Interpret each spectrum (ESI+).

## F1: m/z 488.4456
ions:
  485.5698: 2.1
  430.3609: 2.1
  138.0906: 14.9  # C8H12NO+
  129.1654: 2.5
  122.0677: 2.1
  121.1229: 4.6
  121.1039: 3.5
  121.0639: 100.0  # C8H9O+
  103.0537: 15.0  # C8H7+
  93.0683: 6.9
  69.0691: 14.3
  57.0751: 4.7
  57.0688: 11.7  # C4H9+
  41.0496: 2.2
  41.0372: 12.7
Interpretation: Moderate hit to N-Tetracosanoyltyramine, CCCCCCCCCCCCCCCCCCCCCCCC(=O)NCCc1ccc(O)cc1; C32H57NO2 as [M+H]+. The formula is firmer than the structure. Branching and double-bond position are not determined by this spectrum. Class: Phenols. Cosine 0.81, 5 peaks. tR 7.4 min.

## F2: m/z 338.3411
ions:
  125.0982: 4.2
  121.1010: 9.5  # C9H13+
  111.0811: 7.3  # C7H11O+
  107.0854: 3.6  # C8H11+
  102.0912: 3.9
  100.0751: 11.9  # C5H10NO+
  97.1018: 20.8  # C7H13+
  97.0651: 18.8  # C6H9O+
  95.0857: 22.7  # C7H11+
  93.0696: 23.0  # C7H9+
  86.0601: 21.1  # C4H8NO+
  85.1000: 10.3  # C6H13+
  83.0851: 53.1  # C6H11+
  83.0489: 4.6  # C5H7O+
  81.0702: 13.6  # C6H9+
  79.0544: 7.4
  71.0854: 19.3  # C5H11+
  71.0485: 3.7
  69.0698: 77.3  # C5H9+
  67.0537: 22.0  # C5H7+
  59.0482: 3.1  # C3H7O+
  57.0695: 79.7  # C4H9+
  57.0334: 12.5  # C3H5O+
  55.0539: 81.9  # C4H7+
  55.0174: 3.2  # C3H3O+
  44.0125: 6.7
  43.0539: 100.0  # C3H7+
  41.0382: 41.5  # C3H5+
Interpretation: Tentative: FA 22:1 amide (C22H43NO, [M+H]+). Class: fatty acid amide. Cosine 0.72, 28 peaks. tR 6.0 min.

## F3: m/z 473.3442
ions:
  473.3472: 100.0  # C24H50NaO7+ (precursor)
  305.1549: 34.5  # C12H26NaO7+
  261.1352: 10.3
Interpretation: Ion C24H50NaO7+, likely [M+Na]+ of C24H50O7; structure open. Likely class: Organooxygen compounds. Confidence 0.93. tR 6.9 min.
Chance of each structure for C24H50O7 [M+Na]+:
Hexaethylene glycol monododecyl ether, CCCCCCCCCCCCOCCOCCOCCOCCOCCOCCO, p=28%
CC(C)CC(C)CC(CC(C)C)OCCOCCOCCOCCOCCOCCO, p=10%
CCCCCCCCCCC(C)OCCOCCOCCOCCOCCOCCO (in silico), p=3%
not listed, p=59%

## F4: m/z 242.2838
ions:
  69.0683: 27.0
  57.0689: 44.9  # C4H9+
  43.0538: 100.0  # C3H7+
  41.0380: 45.7  # C3H5+
Interpretation: Ion formula C16H36N+; adduct and structure open. Likely class: Organonitrogen compounds. Confidence 1.00. tR 5.9 min.

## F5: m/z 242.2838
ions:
  242.2850: 33.3  # C16H36N+ (precursor)
  85.1021: 27.8  # C6H13+
  71.0858: 100.0  # C5H11+
  57.0695: 59.7  # C4H9+
  43.0539: 46.3  # C3H7+
Interpretation: Ion formula C16H36N+; adduct and structure open. Likely class: Organonitrogen compounds. Confidence 1.00. tR 6.3 min.

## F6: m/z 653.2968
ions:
  653.2964: 3.7  # C37H41N4O7+ (precursor)
  621.2708: 3.5
  594.2839: 3.6
  593.2745: 3.6
  580.2635: 7.3
  579.2606: 100.0  # C34H35N4O5+ (C3H6O2 lost)
  566.2875: 2.0
  561.2492: 4.7  # C34H33N4O4+ (C3H8O3 lost)
  551.2656: 3.7
  535.2704: 23.6
  507.2745: 2.0
  504.2469: 2.3
  503.2444: 21.7
  480.2519: 9.3  # C32H34NO3+
  479.2439: 5.8
  465.2287: 23.9
  421.2377: 2.2
Interpretation: Ion C37H41N4O7+, likely [M+H]+ of C37H40N4O7; structure open. Likely class: Tetrapyrroles and derivatives. Confidence 0.96. tR 6.0 min.
Chance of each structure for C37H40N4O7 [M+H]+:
C=Cc1c(C)c2cc3nc(c4c5nc(cc6[nH]c(cc1[nH]2)c(C)c6CC)C(C)=C5C(=O)OC4(OC)C(=O)OC)C(CCC(=O)OC)C3C, p=26%
C=Cc1c2[nH]c(c1C)C=C1N=C(C(=C(O)C(=O)OC)C3=NC(=CC4=NC(=C2)C(C)=C4CC)C(C)=C3C(=O)OC)C(CCC(=O)OC)C1C, p=24%
CCC1=C(C=O)c2cc3[nH]c(cc4nc(c5c6[nH]c(cc1n2)c(C)c6C(=O)C5(OC)C(=O)OC)C(CCC(=O)OC)C4C)c(C)c3CC (in silico), p=3%
not listed, p=47%

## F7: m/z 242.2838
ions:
  242.2821: 13.9  # C16H36N+ (precursor)
  171.0743: 6.4
  149.0864: 4.1
  123.0809: 2.2
  85.1001: 25.6  # C6H13+
  71.0841: 13.6  # C5H11+
  57.0695: 100.0  # C4H9+
  43.0535: 80.8  # C3H7+
  41.0505: 2.2
  41.0378: 12.4  # C3H5+
Interpretation: Ion formula C16H36N+; adduct and structure open. Likely class: Organonitrogen compounds. Confidence 1.00. tR 9.8 min.

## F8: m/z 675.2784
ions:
  675.2779: 12.0  # C37H40N4NaO7+ (precursor)
  647.2864: 14.6  # C36H40N4NaO6+ (CO lost)
  643.2537: 36.3  # C36H36N4NaO6+ (CH4O lost)
  621.2711: 9.3
  615.2603: 22.4
  601.2419: 29.2
  593.2754: 19.7
  588.2733: 68.0  # C36H39NNaO5+ (CHN3O2 lost)
  587.2626: 100.0
  585.2451: 33.5
  584.2386: 83.1
  583.2284: 8.7
  573.2462: 20.8
  572.2438: 19.9
  565.2809: 42.7
  555.2356: 11.3
  554.2293: 9.9
  553.2244: 16.7
  529.2567: 33.0
  529.2216: 10.9
  528.2457: 6.9
  523.2065: 7.4
  513.1918: 8.5
  511.2121: 6.4
  502.2354: 7.9
  497.1986: 8.6
  469.2395: 10.4
  455.2219: 15.8
Interpretation: Ion C37H40N4NaO7+, likely [M+Na]+ of C37H40N4O7; structure open. Likely class: Tetrapyrroles and derivatives. Confidence 0.92. tR 6.1 min.
Chance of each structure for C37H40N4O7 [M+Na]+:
C=Cc1c(C)c2cc3nc(c4c5nc(cc6[nH]c(cc1[nH]2)c(C)c6CC)C(C)=C5C(=O)OC4(OC)C(=O)OC)C(CCC(=O)OC)C3C, p=15%
C=Cc1c(C)c2cc3nc(c(C(=O)C(=O)OC)c4nc(cc5[nH]c(cc1[nH]2)c(C)c5CC)C(C)=C4C(=O)OC)C(CCC(=O)OC)C3C (in silico), p=4%
not listed, p=81%

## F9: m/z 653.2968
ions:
  653.2980: 3.0  # C37H41N4O7+ (precursor)
  621.2704: 3.7
  594.2840: 4.4
  593.2775: 4.3  # C35H37N4O5+ (C2H4O2 lost)
  580.2635: 6.8
  579.2614: 100.0  # C34H35N4O5+ (C3H6O2 lost)
  566.2894: 2.3
  561.2517: 4.5  # C34H33N4O4+ (C3H8O3 lost)
  551.2675: 3.0
  535.2718: 20.3  # C33H35N4O3+
  507.2764: 2.3
  503.2451: 24.7
  480.2531: 8.7  # C32H34NO3+
  479.2446: 5.5
  465.2297: 18.9
Interpretation: Ion C37H41N4O7+, likely [M+H]+ of C37H40N4O7; structure open. Likely class: Tetrapyrroles and derivatives. Confidence 0.96. tR 6.0 min.
Chance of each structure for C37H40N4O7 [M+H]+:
C=Cc1c(C)c2cc3nc(c4c5nc(cc6[nH]c(cc1[nH]2)c(C)c6CC)C(C)=C5C(=O)OC4(OC)C(=O)OC)C(CCC(=O)OC)C3C, p=26%
C=Cc1c2[nH]c(c1C)C=C1N=C(C(=C(O)C(=O)OC)C3=NC(=CC4=NC(=C2)C(C)=C4CC)C(C)=C3C(=O)OC)C(CCC(=O)OC)C1C, p=24%
CCC1=C(C=O)c2cc3[nH]c(cc4nc(c5c6[nH]c(cc1n2)c(C)c6C(=O)C5(OC)C(=O)OC)C(CCC(=O)OC)C4C)c(C)c3CC (in silico), p=3%
not listed, p=47%

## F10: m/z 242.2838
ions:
  226.1526: 2.1
  72.0870: 7.5
  57.0687: 36.3  # C4H9+
  55.0541: 16.3  # C4H7+
  43.0540: 100.0  # C3H7+
  42.0412: 12.8
  41.0636: 4.2
  41.0382: 57.7  # C3H5+
Interpretation: Ion formula C16H36N+; adduct and structure open. Likely class: Organonitrogen compounds. Confidence 1.00. tR 9.8 min.

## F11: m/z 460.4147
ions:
  340.3560: 4.6  # C22H46NO+
  122.0675: 4.0
  121.1383: 2.0
  121.1182: 2.6
  121.0644: 100.0  # C8H9O+
  103.0541: 10.1  # C8H7+
  93.0691: 16.5  # C7H9+
  91.0533: 2.3  # C7H7+
Interpretation: N-Docosanoyltyramine, C30H53NO2, [M+H]+, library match (level 2). SMILES CCCCCCCCCCCCCCCCCCCCCC(=O)NCCc1ccc(O)cc1 Chain, branch and double-bond positions are not determined. Compound class: Phenols. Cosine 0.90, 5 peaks. tR 6.7 min.

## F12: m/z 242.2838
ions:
  242.2848: 100.0  # C16H36N+ (precursor)
  181.7766: 4.8
  85.0998: 3.8  # C6H13+
  71.0857: 20.2  # C5H11+
  57.0695: 10.9  # C4H9+
  43.0540: 9.8  # C3H7+
Interpretation: Ion formula C16H36N+; adduct and structure open. Likely class: Organonitrogen compounds. Confidence 1.00. tR 6.3 min.

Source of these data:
Organism or sample type: Thapsia garganica
Preparation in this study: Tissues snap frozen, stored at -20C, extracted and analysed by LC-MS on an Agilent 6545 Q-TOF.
Project: Thapsia Chemical Defense
